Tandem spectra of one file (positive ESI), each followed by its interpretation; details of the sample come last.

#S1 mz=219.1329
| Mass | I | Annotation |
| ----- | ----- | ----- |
| 60.0470 | 11 |  |
| 84.0816 | 4 | C5H10N+ (loss of C4H9NO4) |
| 86.0968 | 100 | C5H12N+ (loss of C4H7NO4) |
| 87.1000 | 8 |  |
| 98.9761 | 20 |  |
| 120.0820 | 3 |  |
| 126.0919 | 3 |  |
| 128.1072 | 8 | C7H14NO+ (loss of C2H5NO3) |
| 132.1012 | 51 | C6H14NO2+ (loss of C3H5NO2) |
| 133.1074 | 4 |  |
| 136.0791 | 3 |  |
| 172.0989 | 4 |  |
| 173.1284 | 17 | C8H17N2O2+ (loss of CH2O2) |
| 174.1306 | 7 |  |
Which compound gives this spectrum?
Likely formula C9H18N2O4 ([M+H]+, ion C9H19N2O4+). Likely class: Carboxylic acids and derivatives. Observed at 32 s.
Chance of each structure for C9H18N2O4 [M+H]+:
0.30 Serylleucine, CC(C)CC(NC(=O)C(N)CO)C(=O)O
0.06 Ser-Ile, CCC(C)C(NC(=O)C(N)CO)C(=O)O
0.64 not listed

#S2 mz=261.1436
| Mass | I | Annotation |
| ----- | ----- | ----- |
| 70.0663 | 12 |  |
| 84.0448 | 100 | C4H6NO+ (loss of C7H15NO4) |
| 84.0811 | 5 | C5H10N+ (loss of C6H11NO5) |
| 85.0295 | 4 |  |
| 85.0479 | 4 |  |
| 86.0966 | 66 | C5H12N+ (loss of C6H9NO5) |
| 98.9756 | 37 |  |
| 102.0550 | 27 | C4H8NO2+ (loss of C7H13NO3) |
| 120.0811 | 12 | C8H10N+ (loss of C3H11NO5) |
| 129.0661 | 5 | C5H9N2O2+ (loss of C6H12O3) |
| 132.1015 | 42 | C6H14NO2+ (loss of C5H7NO3) |
| 141.0663 | 6 | C6H9N2O2+ (loss of C5H12O3) |
| 158.9955 | 8 |  |
| 197.1279 | 25 | C10H17N2O2+ (loss of CH2O2 + H2O) |
Which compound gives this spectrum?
Likely formula C11H20N2O5 ([M+H]+, ion C11H21N2O5+). Observed at 38 s.
Chance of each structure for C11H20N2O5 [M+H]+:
0.50 Glu-Leu, CC(C)CC(NC(=O)C(N)CCC(=O)O)C(=O)O
0.04 glutamylisoleucine, CCC(C)C(NC(=O)C(N)CCC(=O)O)C(=O)O
0.46 not listed

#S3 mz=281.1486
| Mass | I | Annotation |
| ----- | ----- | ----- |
| 72.0819 | 4 |  |
| 91.0548 | 18 | C7H7+ benzyl/tropylium |
| 119.0491 | 20 | C8H7O+ (loss of C6H14N2O3) |
| 121.0655 | 2 | C8H9O+ (loss of C6H12N2O3) |
| 123.0432 | 2 |  |
| 136.0753 | 100 | C8H10NO+ tyrosine immonium |
| 137.0790 | 9 |  |
| 147.0444 | 3 |  |
| 165.0532 | 3 |  |
| 182.0807 | 2 | C9H12NO3+ (loss of C5H9NO) |
What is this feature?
[M+H]+ of Tyrosyl-Valine (C14H20N2O4); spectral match. N(C(=O)C(N)Cc1ccc(O)cc1)C(C(=O)O)C(C)C. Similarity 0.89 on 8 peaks. Observed at 39 s.

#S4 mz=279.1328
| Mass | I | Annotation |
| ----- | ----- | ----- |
| 70.0659 | 7 | C4H8N+ |
| 91.0547 | 17 | C7H7+ (loss of C7H12N2O4) |
| 92.0496 | 4 |  |
| 98.9758 | 20 |  |
| 116.0704 | 17 | C5H10NO2+ (loss of C9H9NO2) |
| 116.9864 | 2 |  |
| 119.0484 | 26 | C8H7O+ (loss of C6H12N2O3) |
| 120.0528 | 3 |  |
| 120.0807 | 10 |  |
| 124.0867 | 3 |  |
| 136.0751 | 100 | C8H10NO+ (loss of C6H9NO3) |
| 137.0791 | 6 |  |
| 147.0456 | 3 |  |
| 158.9958 | 9 |  |
What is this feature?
[M+H]+ of C14H18N2O4. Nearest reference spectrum tyrosyl-proline, NC(Cc1ccc(O)cc1)C(=O)N1CCCC1C(=O)O; the fit is partial, so an isomer is as likely. Belongs to Organic acids and derivatives > Carboxylic acids and derivatives. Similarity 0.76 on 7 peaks. Observed at 50 s.

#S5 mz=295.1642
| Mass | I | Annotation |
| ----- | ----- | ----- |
| 84.0450 | 14 | C4H6NO+ |
| 98.9758 | 20 |  |
| 103.0525 | 10 |  |
| 119.0510 | 19 |  |
| 120.0807 | 98 | C8H10N+ (loss of C7H13NO4) |
| 132.9586 | 23 |  |
| 136.0761 | 100 | C8H10NO+ (loss of C7H13NO3) |
| 137.0808 | 17 |  |
| 165.0573 | 18 | C12H7N+• |
| 166.0841 | 16 |  |
| 173.9616 | 24 |  |
| 176.9889 | 32 |  |
| 182.0793 | 9 |  |
| 191.9705 | 11 |  |
What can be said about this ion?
Likely formula C15H22N2O4 ([M+H]+, ion C15H23N2O4+). Observed at 59 s.

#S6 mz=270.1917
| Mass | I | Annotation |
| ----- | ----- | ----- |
| 86.0961 | 5 | C5H12N+ (loss of C7H12N4O2) |
| 98.0607 | 20 | C5H8NO+ (loss of C7H16N4O) |
| 110.0600 | 7 | C6H8NO+ (loss of C6H16N4O) |
| 113.1060 | 3 |  |
| 138.1279 | 5 | C9H16N+ (loss of C3H8N4O2) |
| 141.1021 | 10 | C7H13N2O+ (loss of C5H11N3O) |
| 166.1228 | 8 | C10H16NO+ (loss of C2H8N4O) |
| 182.1630 | 4 |  |
| 183.1482 | 61 | C10H19N2O+ (loss of C2H5N3O) |
| 184.1535 | 6 |  |
| 211.1436 | 100 | C11H19N2O2+ (loss of CH5N3) |
| 211.1816 | 4 |  |
| 212.1469 | 13 |  |
| 270.1899 | 14 | C12H24N5O2+ precursor |
What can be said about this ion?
Likely formula C12H23N5O2 ([M+H]+, ion C12H24N5O2+). Likely class: Carboxylic acids and derivatives. Observed at 60 s.
Chance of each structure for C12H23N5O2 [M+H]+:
0.44 cyclo(L-Leu-Arg), CC(C)CC1NC(=O)C(CCCNC(=N)N)NC1=O
0.07 CCC(C)C1NC(=O)C(CCCNC(=N)N)NC1=O (in silico)
0.49 not listed

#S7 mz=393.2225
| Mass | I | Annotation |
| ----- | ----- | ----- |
| 86.0968 | 15 | C5H12N+ |
| 150.0910 | 33 | C9H12NO+ |
| 164.1067 | 25 | C10H14NO+ |
| 196.1321 | 15 | C11H18NO2+ (loss of C6H15NO6) |
| 198.1122 | 28 | C10H16NO3+ (loss of C7H17NO5) |
| 212.1264 | 19 | C11H18NO3+ (loss of C6H15NO5) |
| 216.1226 | 36 | C10H18NO4+ (loss of C7H15NO4) |
| 230.1383 | 43 | C11H20NO4+ (loss of C6H13NO4) |
| 231.1698 | 12 | C11H23N2O3+ (loss of C6H10O5) |
| 263.1761 | 12 | C15H23N2O2+ (loss of C2H10O6) |
| 309.1800 | 100 | C16H25N2O4+ (loss of CH8O4) |
| 310.1851 | 15 |  |
| 339.1925 | 21 | C17H27N2O5+ (loss of 3 H2O) |
| 357.2002 | 36 | C17H29N2O6+ (loss of 2 H2O) |
What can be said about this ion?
Likely formula C17H32N2O8 ([M+H]+, ion C17H33N2O8+). Likely class: Carboxylic acids and derivatives. Observed at 61 s.

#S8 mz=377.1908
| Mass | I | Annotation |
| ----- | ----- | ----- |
| 84.0800 | 24 | C5H10N+ |
| 86.0963 | 25 | C5H12N+ |
| 112.0754 | 100 | C6H10NO+ |
| 136.0759 | 24 | C8H10NO+ |
| 196.0966 | 26 | C10H14NO3+ (loss of C6H15NO5) |
| 201.1227 | 31 | C9H17N2O3+ (loss of C7H12O5) |
| 214.1069 | 22 | C10H16NO4+ (loss of C6H13NO4) |
| 215.1387 | 59 | C10H19N2O3+ (loss of C6H10O5) |
| 232.1165 | 49 | C10H18NO5+ (loss of C6H11NO3) |
| 233.1178 | 21 |  |
| 244.1200 | 28 | C14H16N2O2+• |
| 257.1483 | 74 | C12H21N2O4+ (loss of C4H8O4) |
| 341.1712 | 77 | C16H25N2O6+ (loss of 2 H2O) |
| 342.1745 | 30 |  |
Which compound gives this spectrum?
Likely formula C16H28N2O8 ([M+H]+, ion C16H29N2O8+). Likely class: Carboxylic acids and derivatives. Observed at 62 s.
Chance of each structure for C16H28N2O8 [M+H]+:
0.12 CC(C)C(NC(=O)C1CCCN1CC1(O)OC(CO)C(O)C1O)C(=O)O (in silico)
0.07 CC(C)C(NC(=O)C1CCCN1CC(=O)C(O)C(O)C(O)CO)C(=O)O (in silico)
0.81 not listed

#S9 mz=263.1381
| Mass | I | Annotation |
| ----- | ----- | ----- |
| 70.0657 | 100 | C4H8N+ (loss of C10H11NO3) |
| 71.0692 | 5 |  |
| 86.0963 | 3 |  |
| 116.0711 | 3 |  |
| 120.0802 | 51 | C8H10N+ (loss of C6H9NO3) |
| 121.0840 | 3 |  |
| 131.0476 | 3 |  |
| 145.0081 | 15 |  |
| 163.0181 | 6 |  |
| 166.0855 | 5 | C9H12NO2+ (loss of C5H7NO) |
| 263.1400 | 10 | C14H19N2O3+ precursor |
Which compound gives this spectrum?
The ion is C14H19N2O3+. Likely class: Carboxylic acids and derivatives. Observed at 71 s.

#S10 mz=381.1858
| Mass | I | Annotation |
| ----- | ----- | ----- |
| 86.0968 | 14 | C5H12N+ |
| 102.0558 | 18 | C4H8NO2+ |
| 128.1087 | 11 |  |
| 132.1027 | 47 | C6H14NO2+ |
| 138.0553 | 6 | C7H8NO2+ |
| 155.1198 | 8 |  |
| 173.1275 | 100 | C8H17N2O2+ |
| 197.1272 | 9 | C10H17N2O2+ (loss of C5H12O7) |
| 215.1382 | 10 | C10H19N2O3+ (loss of C5H10O6) |
| 219.1346 | 20 | C9H19N2O4+ (loss of C6H10O5) |
| 243.1336 | 15 | C11H19N2O4+ (loss of C4H10O5) |
| 261.1458 | 10 | C11H21N2O5+ (loss of C4H8O4) |
| 281.1484 | 6 | C14H21N2O4+ (loss of CH8O5) |
| 297.1434 | 18 | C14H21N2O5+ (loss of CH8O4) |
Best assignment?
Likely formula C15H28N2O9 ([M+H]+, ion C15H29N2O9+). Likely class: Carboxylic acids and derivatives. Observed at 86 s.

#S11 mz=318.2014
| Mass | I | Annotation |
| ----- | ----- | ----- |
| 72.0809 | 12 | C4H10N+ |
| 73.0857 | 2 |  |
| 86.0970 | 13 | C5H12N+ |
| 87.0557 | 5 | C3H7N2O+ |
| 114.0912 | 12 | C6H12NO+ |
| 132.1003 | 2 |  |
| 159.1123 | 100 | C7H15N2O2+ (loss of C7H13NO3) |
| 160.1163 | 7 |  |
| 171.1491 | 4 | C9H19N2O+ (loss of C5H9NO4) |
| 173.1277 | 23 | C8H17N2O2+ (loss of C6H11NO3) |
| 187.1064 | 2 |  |
Annotation?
Likely formula C14H27N3O5 ([M+H]+, ion C14H28N3O5+). Likely class: Carboxylic acids and derivatives. Observed at 120 s.
Chance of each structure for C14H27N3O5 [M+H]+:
0.14 Ser-Val-Leu, CC(C)CC(NC(=O)C(NC(=O)C(N)CO)C(C)C)C(=O)O
0.07 Ser-Val-Ile, CCC(C)C(NC(=O)C(NC(=O)C(N)CO)C(C)C)C(=O)O
0.79 not listed

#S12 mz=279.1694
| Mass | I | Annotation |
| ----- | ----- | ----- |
| 70.0652 | 8 | C4H8N+ |
| 86.0967 | 10 | C5H12N+ (loss of C10H11NO3) |
| 92.0502 | 13 | C6H6N+ (loss of C9H17NO3) |
| 98.9758 | 34 |  |
| 103.0549 | 12 | C8H7+ (loss of C7H16N2O3) |
| 108.0442 | 22 | C6H6NO+ (loss of C9H17NO2) |
| 120.0811 | 100 | C8H10N+ (loss of C7H13NO3) |
| 121.0834 | 9 |  |
| 124.0868 | 45 |  |
| 136.0758 | 23 | C8H10NO+ (loss of C7H13NO2) |
| 156.0121 | 20 |  |
| 158.9947 | 5 |  |
| 186.0326 | 25 |  |
| 187.0357 | 5 |  |
What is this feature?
Likely formula C15H22N2O3 ([M+H]+, ion C15H23N2O3+). Likely class: Carboxylic acids and derivatives. Observed at 129 s.

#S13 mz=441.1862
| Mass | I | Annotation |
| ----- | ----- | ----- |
| 70.0657 | 9 | C4H8N+ |
| 112.0756 | 100 | C6H10NO+ |
| 142.0863 | 7 | C7H12NO2+ |
| 178.0853 | 11 | C10H12NO2+ |
| 196.0954 | 16 | C10H14NO3+ |
| 214.1067 | 14 | C10H16NO4+ |
| 224.0914 | 10 | C11H14NO4+ |
| 232.1171 | 30 | C10H18NO5+ |
| 279.1329 | 23 | C14H19N2O4+ (loss of C6H10O5) |
| 321.1439 | 54 | C16H21N2O5+ (loss of C4H8O4) |
| 322.1481 | 10 |  |
| 357.1787 | 11 |  |
| 405.1656 | 39 | C20H25N2O7+ (loss of 2 H2O) |
| 406.1667 | 10 |  |
Annotation?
Likely formula C20H28N2O9 ([M+H]+, ion C20H29N2O9+). Likely class: Carboxylic acids and derivatives. Observed at 133 s.
Chance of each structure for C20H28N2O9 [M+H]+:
0.08 O=C(O)C(Cc1ccc(O)cc1)NC(=O)C1CCCN1CC1(O)OC(CO)C(O)C1O (in silico)
0.04 O=C(O)C(Cc1ccc(O)cc1)NC(=O)C1CCCN1CC(=O)C(O)C(O)C(O)CO (in silico)
0.88 not listed

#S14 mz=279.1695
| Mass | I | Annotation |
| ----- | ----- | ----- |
| 86.0967 | 10 | C5H12N+ (loss of C10H11NO3) |
| 92.0497 | 12 | C6H6N+ (loss of C9H17NO3) |
| 103.0544 | 7 | C8H7+ (loss of C7H16N2O3) |
| 108.0442 | 15 | C6H6NO+ (loss of C9H17NO2) |
| 120.0807 | 100 | C8H10N+ (loss of C7H13NO3) |
| 121.0835 | 7 |  |
| 122.0710 | 3 |  |
| 124.0865 | 23 |  |
| 156.0110 | 11 |  |
| 186.0322 | 17 |  |
| 204.0435 | 3 |  |
| 213.1137 | 6 |  |
Best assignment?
Likely formula C15H22N2O3 ([M+H]+, ion C15H23N2O3+). Likely class: Carboxylic acids and derivatives. Observed at 154 s.
Chance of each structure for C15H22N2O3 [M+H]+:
0.06 H-Phe-Leu-OH, CC(C)CC(NC(=O)C(N)Cc1ccccc1)C(=O)O
0.04 Phenylalanylisoleucine, CCC(C)C(NC(=O)C(N)Cc1ccccc1)C(=O)O
0.90 not listed

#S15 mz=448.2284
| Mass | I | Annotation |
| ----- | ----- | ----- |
| 112.0754 | 100 | C6H10NO+ |
| 183.1486 | 33 | C10H19N2O+ |
| 189.1239 | 11 | C8H17N2O3+ |
| 196.0968 | 16 | C10H14NO3+ |
| 211.1426 | 13 | C11H19N2O2+ |
| 214.1060 | 20 | C10H16NO4+ |
| 224.0915 | 11 | C11H14NO4+ |
| 225.1589 | 30 | C12H21N2O2+ |
| 232.1172 | 57 | C10H18NO5+ |
| 253.1541 | 16 | C13H21N2O3+ (loss of C6H13NO6) |
| 286.1747 | 17 | C13H24N3O4+ (loss of C6H10O5) |
| 309.1816 | 12 | C16H25N2O4+ (loss of C3H9NO5) |
| 328.1847 | 34 | C15H26N3O5+ (loss of C4H8O4) |
| 412.2077 | 34 | C19H30N3O7+ (loss of 2 H2O) |
What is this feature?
Likely formula C19H33N3O9 ([M+H]+, ion C19H34N3O9+). Observed at 154 s.

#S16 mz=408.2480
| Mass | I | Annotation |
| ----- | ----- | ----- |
| 86.0965 | 100 | C5H12N+ |
| 120.0806 | 36 | C8H10N+ |
| 128.1062 | 25 | C7H14NO+ |
| 129.1073 | 11 |  |
| 132.1013 | 12 | C6H14NO2+ |
| 136.0748 | 28 | C8H10NO+ |
| 182.0800 | 25 | C9H12NO3+ |
| 199.1795 | 93 | C11H23N2O+ |
| 215.1402 | 14 | C13H17N3+• |
| 230.1398 | 22 | C11H20NO4+ (loss of C10H14N2O) |
| 295.1684 | 19 | C20H23O2+ (loss of CH11N3O3) |
| 323.1964 | 27 | C17H27N2O4+ (loss of C4H7NO) |
| 353.2093 | 12 | C21H27N3O2+• |
| 371.2188 | 15 | C21H29N3O3+• |
Best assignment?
Likely formula C21H33N3O5 ([M+H]+, ion C21H34N3O5+). Observed at 166 s.

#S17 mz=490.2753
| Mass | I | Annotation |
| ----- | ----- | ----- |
| 112.0753 | 100 | C6H10NO+ |
| 120.0807 | 16 | C8H10N+ |
| 136.0750 | 26 | C8H10NO+ |
| 162.0899 | 23 |  |
| 169.1325 | 18 | C9H17N2O+ |
| 178.0849 | 31 | C10H12NO2+ |
| 183.1494 | 16 | C10H19N2O+ |
| 211.1445 | 28 | C11H19N2O2+ |
| 214.1075 | 15 | C10H16NO4+ |
| 225.1595 | 22 | C12H21N2O2+ |
| 232.1178 | 59 | C10H18NO5+ |
| 328.2234 | 16 | C16H30N3O4+ (loss of C6H10O5) |
| 370.2327 | 24 | C18H32N3O5+ (loss of C4H8O4) |
| 454.2535 | 29 | C22H36N3O7+ (loss of 2 H2O) |
What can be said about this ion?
Likely formula C22H39N3O9 ([M+H]+, ion C22H40N3O9+). Observed at 170 s.
Chance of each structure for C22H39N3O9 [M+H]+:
0.06 CC(C)CC(NC(=O)C1CCCN1CC(=O)C(O)C(O)C(O)CO)C(=O)NC(C(=O)O)C(C)C (in silico)
0.03 CCC(C)C(NC(=O)C1CCCN1CC(=O)C(O)C(O)C(O)CO)C(=O)NC(C(=O)O)C(C)C (in silico)
0.03 CCC(C)C(NC(=O)C(NC(=O)C1CCCN1CC(=O)C(O)C(O)C(O)CO)C(C)C)C(=O)O (in silico)
0.88 not listed

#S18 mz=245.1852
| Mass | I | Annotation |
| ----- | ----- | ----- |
| 70.0654 | 25 | C4H8N+ (loss of C8H17NO3) |
| 84.0802 | 7 | C5H10N+ (loss of C7H15NO3) |
| 86.0972 | 81 | C5H12N+ (loss of C7H13NO3) |
| 87.0990 | 8 |  |
| 91.0536 | 7 | C7H7+ (loss of C5H18N2O3) |
| 98.0606 | 20 | C5H8NO+ (loss of C7H17NO2) |
| 102.9684 | 8 |  |
| 120.0810 | 100 | C8H10N+ (loss of C4H15NO3) |
| 145.0071 | 22 |  |
| 153.0684 | 12 |  |
| 154.0729 | 84 |  |
| 155.0757 | 9 |  |
| 172.1120 | 15 |  |
| 173.1174 | 7 |  |
Annotation?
Likely formula C12H24N2O3 ([M+H]+, ion C12H25N2O3+). Observed at 177 s.
Chance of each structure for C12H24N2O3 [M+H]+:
0.08 Isoleucylisoleucine, CCC(C)C(N)C(=O)NC(C(=O)O)C(C)CC
0.06 H-Leu-Ile-OH, CCC(C)C(NC(=O)C(N)CC(C)C)C(=O)O
0.05 Leucylleucine, CC(C)CC(N)C(=O)NC(CC(C)C)C(=O)O
0.04 H-Ile-Leu-OH, CCC(C)C(N)C(=O)NC(CC(C)C)C(=O)O
0.77 not listed

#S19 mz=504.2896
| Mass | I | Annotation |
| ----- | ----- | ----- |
| 86.0973 | 15 | C5H12N+ |
| 112.0755 | 100 | C6H10NO+ |
| 183.1486 | 49 | C10H19N2O+ |
| 196.0955 | 16 | C10H14NO3+ |
| 211.1436 | 34 | C11H19N2O2+ |
| 225.1589 | 56 | C12H21N2O2+ |
| 232.1169 | 84 | C10H18NO5+ |
| 253.1543 | 32 | C13H21N2O3+ |
| 309.1809 | 27 | C16H25N2O4+ (loss of C7H17NO5) |
| 342.2372 | 29 | C17H32N3O4+ (loss of C6H10O5) |
| 384.2489 | 40 | C19H34N3O5+ (loss of C4H8O4) |
| 420.2480 | 18 | C22H34N3O5+ (loss of CH8O4) |
| 468.2708 | 43 | C23H38N3O7+ (loss of 2 H2O) |
| 469.2722 | 15 |  |
Identity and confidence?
Likely formula C23H41N3O9 ([M+H]+, ion C23H42N3O9+). Observed at 185 s.

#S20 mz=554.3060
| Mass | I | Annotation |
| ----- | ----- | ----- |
| 86.0968 | 18 | C5H12N+ |
| 120.0809 | 66 | C8H10N+ |
| 128.1073 | 24 | C7H14NO+ |
| 162.0911 | 100 | C10H12NO+ |
| 212.1264 | 16 | C11H18NO3+ |
| 233.1641 | 37 | C14H21N2O+ |
| 245.1845 | 14 | C12H25N2O3+ |
| 261.1586 | 18 | C15H21N2O2+ |
| 264.1204 | 20 |  |
| 275.1757 | 61 | C16H23N2O2+ |
| 276.1777 | 15 |  |
| 303.1705 | 26 | C17H23N2O3+ |
| 311.1765 | 23 |  |
| 434.2648 | 16 | C23H36N3O5+ (loss of C4H8O4) |
Annotation?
Likely formula C27H43N3O9 ([M+H]+, ion C27H44N3O9+). Observed at 239 s.

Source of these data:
MS platform: impact
Preparation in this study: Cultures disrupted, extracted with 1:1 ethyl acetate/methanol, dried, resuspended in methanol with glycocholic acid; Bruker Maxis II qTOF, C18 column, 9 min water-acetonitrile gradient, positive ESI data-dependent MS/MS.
Medium: Cordwell artificial sputum medium
Run type: medium control
Setting: static 24-well plate, 37 C
Time: 72 h
Title: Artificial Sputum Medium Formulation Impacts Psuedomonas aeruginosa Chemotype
